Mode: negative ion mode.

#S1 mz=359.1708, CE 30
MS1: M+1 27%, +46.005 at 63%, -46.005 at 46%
25-100%: m/z 59.014 [C2H3O2-]
5-25%: m/z 57.035 [C3H5O-] 87.009 [C3H3O3-] 140.103 217.004
What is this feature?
Composition C17H27O8-; not identified further. Observed at 1676 s.

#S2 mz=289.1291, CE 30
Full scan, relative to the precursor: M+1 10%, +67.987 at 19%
25-100%: m/z 59.014 [C2H3O2-]
5-25%: m/z 95.050 [C6H7O-] 99.045 [C5H7O2-] 135.959 229.109 [C11H17O5- loss of C2H4O2] 289.130 [C13H21O7- (precursor)]
What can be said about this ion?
Composition C13H21O7-; not identified further. Observed at 1676 s.

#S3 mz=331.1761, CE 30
25-100%: m/z 59.014 [C2H3O2-]
5-25%: m/z 87.009 [C3H3O3-] 271.119 [C13H19O6- loss of C3H8O] 331.179 [C16H27O7- (precursor)]
Best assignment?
Composition C16H27O7-; not identified further. Observed at 1676 s.

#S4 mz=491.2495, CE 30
25-100%: m/z 59.014 [C2H3O2-] 61.988 87.009 [C3H3O3-] 100.934
Best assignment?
Composition C23H39O11-; not identified further. Another ion of the same compound would help confirm this. Observed at 1677 s.

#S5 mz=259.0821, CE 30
25-100%: m/z 54.020 59.014 [C2H3O2-] 87.009 [C3H3O3-] 101.056 143.071 [C7H11O3-] 259.086
Annotation?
Composition C11H15O7-; not identified further. Observed at 1677 s.
Structure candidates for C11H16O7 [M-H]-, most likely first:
  CC(=O)C1(O)OC(C)C(O)(C(C)=O)C1(O)C(C)=O, p=9%
  CC(C)CC(=O)OCC(O)C1OC(=O)C(O)=C1O, p=6%
  CC(=O)OC1C(C)OC(O)(C(C)=O)C1(O)C(C)=O, p=5%
  something else, p=80%

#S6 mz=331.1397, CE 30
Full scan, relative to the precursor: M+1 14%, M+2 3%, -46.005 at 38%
25-100%: m/z 59.014 [C2H3O2-]
5-25%: m/z 87.009 [C3H3O3-] 97.874 111.081 [C7H11O-] 250.012 271.121
What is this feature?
Composition C15H23O8-; not identified further. Observed at 1678 s.

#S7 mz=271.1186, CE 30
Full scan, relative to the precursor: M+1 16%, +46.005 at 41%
25-100%: m/z 87.009 [C3H3O3-] 183.102 [C10H15O3- loss of C3H4O3] 227.129 [C12H19O4- loss of CO2] 271.118 [C13H19O6- (precursor)]
Identity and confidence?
Composition C13H19O6-; not identified further. Observed at 1679 s.

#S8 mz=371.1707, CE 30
25-100%: m/z 59.014 [C2H3O2-] 87.009 [C3H3O3-] 181.803
Identity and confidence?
Composition C18H27O8-; not identified further. Observed at 1679 s.

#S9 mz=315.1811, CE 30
25-100%: m/z 59.014 [C2H3O2-] 87.009 [C3H3O3-]
5-25%: m/z 91.125 208.219 305.180 315.184 [C16H27O6- (precursor)]
Identity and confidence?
Composition C16H27O6-; not identified further. Observed at 1680 s.

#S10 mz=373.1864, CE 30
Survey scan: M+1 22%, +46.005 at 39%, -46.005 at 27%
25-100%: m/z 59.014 [C2H3O2-] 97.066 [C6H9O-] 247.752
5-25%: m/z 72.031 87.009 [C3H3O3-] 211.065 297.747
Annotation?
Composition C18H29O8-; not identified further. Observed at 1680 s.

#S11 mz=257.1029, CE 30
25-100%: m/z 50.919 57.035 [C3H5O-] 87.009 [C3H3O3-] 137.061 [C8H9O2-] 141.058 257.105 [C12H17O6- (precursor)]
Identity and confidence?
Composition C12H17O6-; not identified further. Observed at 1682 s.

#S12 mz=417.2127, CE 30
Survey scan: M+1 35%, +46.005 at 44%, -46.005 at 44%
25-100%: m/z 59.014 [C2H3O2-] 87.009 [C3H3O3-]
5-25%: m/z 57.035 [C3H5O-] 79.901 108.999 247.749
Which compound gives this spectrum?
Composition C20H33O9-; not identified further. Observed at 1682 s.

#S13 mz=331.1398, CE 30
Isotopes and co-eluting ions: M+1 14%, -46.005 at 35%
25-100%: m/z 59.014 [C2H3O2-]
5-25%: m/z 87.009 [C3H3O3-] 125.095 208.010 239.129 [C13H19O4- loss of C2H4O4] 271.119 [C13H19O6- loss of C2H4O2]
Identity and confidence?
Composition C15H23O8-; not identified further. Observed at 1683 s.

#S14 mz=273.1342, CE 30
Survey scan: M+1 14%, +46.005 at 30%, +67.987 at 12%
25-100%: m/z 59.014 [C2H3O2-] 87.009 [C3H3O3-] 213.077 [C10H13O5- loss of C3H8O] 273.135 [C13H21O6- (precursor)]
5-25%: m/z 57.035 [C3H5O-] 73.029 [C3H5O2-] 87.045 [C4H7O2-] 97.066 [C6H9O-] 99.045 [C5H7O2-] 113.061 [C6H9O2-] 125.061 [C7H9O2-] 125.097 [C8H13O-] 127.040 [C6H7O3-] 139.076 [C8H11O2-] 143.071 [C7H11O3-] 169.087 [C9H13O3-] 231.088 [C10H15O6- loss of C3H6] 255.125
Annotation?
Composition C13H21O6-; not identified further. Observed at 1684 s.

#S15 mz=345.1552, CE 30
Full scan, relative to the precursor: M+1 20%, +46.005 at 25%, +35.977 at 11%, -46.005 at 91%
25-100%: m/z 59.014 [C2H3O2-] 87.009 [C3H3O3-] 345.156 [C16H25O8- (precursor)]
5-25%: m/z 236.841
Identity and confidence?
Composition C16H25O8-; not identified further. Observed at 1684 s.

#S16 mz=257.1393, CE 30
25-100%: m/z 57.035 [C3H5O-] 87.008 [C3H3O3-] 195.102 [C11H15O3- loss of C2H6O2] 257.140 [C13H21O5- (precursor)]
Annotation?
Composition C13H21O5-; not identified further. Observed at 1684 s.

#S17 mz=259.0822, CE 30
25-100%: m/z 59.014 [C2H3O2-] 87.009 [C3H3O3-] 111.083
What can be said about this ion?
Composition C11H15O7-; not identified further. Observed at 1684 s.

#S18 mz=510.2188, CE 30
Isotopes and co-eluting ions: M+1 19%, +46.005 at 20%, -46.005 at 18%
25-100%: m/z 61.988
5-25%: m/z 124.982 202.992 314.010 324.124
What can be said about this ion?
Unknown. Observed at 1685 s.

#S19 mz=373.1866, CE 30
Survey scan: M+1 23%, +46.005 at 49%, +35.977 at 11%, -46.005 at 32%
25-100%: m/z 59.014 [C2H3O2-] 87.009 [C3H3O3-]
5-25%: m/z 57.035 [C3H5O-] 61.988 73.029 [C3H5O2-] 95.050 [C6H7O-] 97.066 [C6H9O-] 99.045 [C5H7O2-] 112.986 113.061 [C6H9O2-] 127.001 127.040 [C6H7O3-] 141.017 143.071 [C7H11O3-] 313.166 [C16H25O6- loss of C2H4O2]
0-5%: m/z 71.014 89.024 [C3H5O3-] 129.056
Identity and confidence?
Composition C18H29O8-; not identified further. Observed at 1686 s.

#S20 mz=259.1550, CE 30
25-100%: m/z 59.014 [C2H3O2-] 87.009 [C3H3O3-] 259.154 [C13H23O5- (precursor)]
What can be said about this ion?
Composition C13H23O5-; not identified further. Observed at 1686 s.

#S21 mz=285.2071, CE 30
25-100%: m/z 59.014 [C2H3O2-] 62.009 87.009 [C3H3O3-] 285.209 [C16H29O4- (precursor)]
What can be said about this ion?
Composition C16H29O4-; not identified further. Observed at 1686 s.

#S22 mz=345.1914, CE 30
25-100%: m/z 59.014 [C2H3O2-] 87.009 [C3H3O3-]
5-25%: m/z 113.061 [C6H9O2-]
What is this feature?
Composition C17H29O7-; not identified further. Observed at 1686 s.

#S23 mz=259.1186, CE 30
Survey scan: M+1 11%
25-100%: m/z 59.014 [C2H3O2-] 87.009 [C3H3O3-] 259.119 [C12H19O6- (precursor)]
5-25%: m/z 57.035 [C3H5O-] 73.029 [C3H5O2-] 87.045 [C4H7O2-] 95.050 [C6H7O-] 97.066 [C6H9O-] 99.045 [C5H7O2-] 101.025 [C4H5O3-] 111.081 [C7H11O-] 113.061 [C6H9O2-] 127.040 [C6H7O3-] 127.076 [C7H11O2-] 143.071 [C7H11O3-] 153.092 [C9H13O2-] 200.857 215.092 [C10H15O5- loss of C2H4O]
Annotation?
Composition C12H19O6-; not identified further. Observed at 1688 s.

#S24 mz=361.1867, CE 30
25-100%: m/z 59.014 [C2H3O2-] 279.021
5-25%: m/z 97.066 [C6H9O-] 178.885 182.120
Best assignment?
Composition C17H29O8-; not identified further. Observed at 1688 s.

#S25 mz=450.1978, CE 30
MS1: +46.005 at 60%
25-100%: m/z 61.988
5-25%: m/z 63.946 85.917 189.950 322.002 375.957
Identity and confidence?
Not annotated. Observed at 1689 s.

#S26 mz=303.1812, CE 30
25-100%: m/z 59.014 [C2H3O2-] 87.009 [C3H3O3-]
5-25%: m/z 217.162
Best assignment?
Composition C15H27O6-; not identified further. Observed at 1690 s.

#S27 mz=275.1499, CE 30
25-100%: m/z 50.911 59.014 [C2H3O2-] 83.076 99.045 [C5H7O2-] 143.072 275.152 [C13H23O6- (precursor)]
Best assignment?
Composition C13H23O6-; not identified further. Observed at 1691 s.

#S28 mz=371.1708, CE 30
25-100%: m/z 59.014 [C2H3O2-] 110.058 143.072 [C7H11O3-]
Annotation?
Composition C18H27O8-; not identified further. Observed at 1691 s.

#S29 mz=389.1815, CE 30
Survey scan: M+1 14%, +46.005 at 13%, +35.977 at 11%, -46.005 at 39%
25-100%: m/z 59.014 [C2H3O2-]
5-25%: m/z 87.009 [C3H3O3-] 236.018 [C7H8O9-•] 328.813
Best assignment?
Composition C18H29O9-; not identified further. Observed at 1692 s.

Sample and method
Organism: Caenorhabditis elegans
Acquired on: Thermo Orbitrap ID-X Tribrid
Sample metadata: medium: NGM plates with OP50, 51 mM NaCl; method: negative mode lipidomics, C18; genotype: osm-8(dr170) ptr-23(dr180) double mutant; time: day 1 adult; material: whole worms (day 1 adults); chromatography: Reversed phase; Thermo Accucore Vanquish C18+ UHPLC (100 x 2.1mm, 1.5um)
Study: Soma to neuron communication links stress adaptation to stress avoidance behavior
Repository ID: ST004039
